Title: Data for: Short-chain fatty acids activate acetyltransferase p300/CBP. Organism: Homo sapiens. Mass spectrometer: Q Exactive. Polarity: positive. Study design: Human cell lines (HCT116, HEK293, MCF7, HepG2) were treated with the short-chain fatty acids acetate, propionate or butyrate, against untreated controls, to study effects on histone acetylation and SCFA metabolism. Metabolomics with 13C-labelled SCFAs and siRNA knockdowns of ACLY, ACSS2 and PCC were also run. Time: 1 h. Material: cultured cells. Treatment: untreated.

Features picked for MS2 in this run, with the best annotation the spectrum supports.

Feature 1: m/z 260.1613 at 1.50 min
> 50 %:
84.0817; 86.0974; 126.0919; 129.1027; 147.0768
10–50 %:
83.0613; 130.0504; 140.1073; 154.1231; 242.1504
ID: C11H22N3O4+; most likely C11H21N3O4 as [M+H]+. No structure assigned. Likely class: Carboxylic acids and derivatives. (p = 0.99).
Peak formulas, by exact mass: 83.0613 C4H7N2+ | 84.0817 C5H10N+ | 86.0974 C5H12N+ | 126.0919 C7H12NO+ | 129.1027 C6H13N2O+ | 130.0504 C5H8NO3+ | 140.1073 C8H14NO+ | 147.0768 C5H11N2O3+ | 154.1231 C9H16NO+ | 242.1504 C11H20N3O3+ (H2O lost)

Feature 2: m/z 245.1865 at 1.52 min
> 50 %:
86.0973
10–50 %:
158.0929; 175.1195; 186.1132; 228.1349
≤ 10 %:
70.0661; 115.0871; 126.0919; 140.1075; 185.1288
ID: C12H25N2O3+; most likely C12H24N2O3 as [M+H]+. No structure assigned. Likely class: Carboxylic acids and derivatives. (p = 0.91).
Candidates for C12H24N2O3 [M+H]+, with the chance of each: Leucylleucine, CC(C)CC(N)C(=O)NC(CC(C)C)C(=O)O (12%) | H-Leu-Ile-OH, CCC(C)C(NC(=O)C(N)CC(C)C)C(=O)O (5%) | none of these (83%)
Peak formulas, by exact mass: 70.0661 C4H8N+ | 86.0973 C5H12N+ | 115.0871 C5H11N2O+ | 126.0919 C7H12NO+ | 140.1075 C8H14NO+ | 185.1288 C9H17N2O2+ (C3H8O lost) | 186.1132 C9H16NO3+ (C3H9N lost)

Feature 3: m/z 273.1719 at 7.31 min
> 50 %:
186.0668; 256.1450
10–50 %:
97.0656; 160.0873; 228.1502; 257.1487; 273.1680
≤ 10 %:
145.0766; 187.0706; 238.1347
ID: Best ion formula, uncertain: C15H21N4O+. (p = 0.51).
Peak formulas, by exact mass: 97.0656 C6H9O+ | 145.0766 C9H9N2+ | 160.0873 C9H10N3+ | 186.0668 C10H8N3O+ (C5H13N lost) | 228.1502 C14H18N3+ (CH3NO lost) | 238.1347 C15H16N3+ (H2O + NH3 lost) | 256.1450 C15H18N3O+ (NH3 lost)

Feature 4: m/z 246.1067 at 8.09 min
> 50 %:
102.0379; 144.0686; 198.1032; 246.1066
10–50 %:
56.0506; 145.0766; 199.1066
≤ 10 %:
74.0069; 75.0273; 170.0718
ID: C13H16N3S+; most likely C13H15N3S as [M+H]+. No structure assigned. (p = 0.99).
Candidates for C13H15N3S [M+H]+, with the chance of each: CCC(=NNc1ccc2ccccc2n1)SC (in silico) (22%) | none of these (78%)
Peak formulas, by exact mass: 56.0506 C3H6N+ | 74.0069 C2H4NS+ | 75.0273 C3H7S+ | 102.0379 C4H8NS+ | 144.0686 C9H8N2+• | 145.0766 C9H9N2+ | 170.0718 C10H8N3+ (C3H8S lost) | 198.1032 C12H12N3+ (CH4S lost) | 246.1066 C13H16N3S+ (precursor)
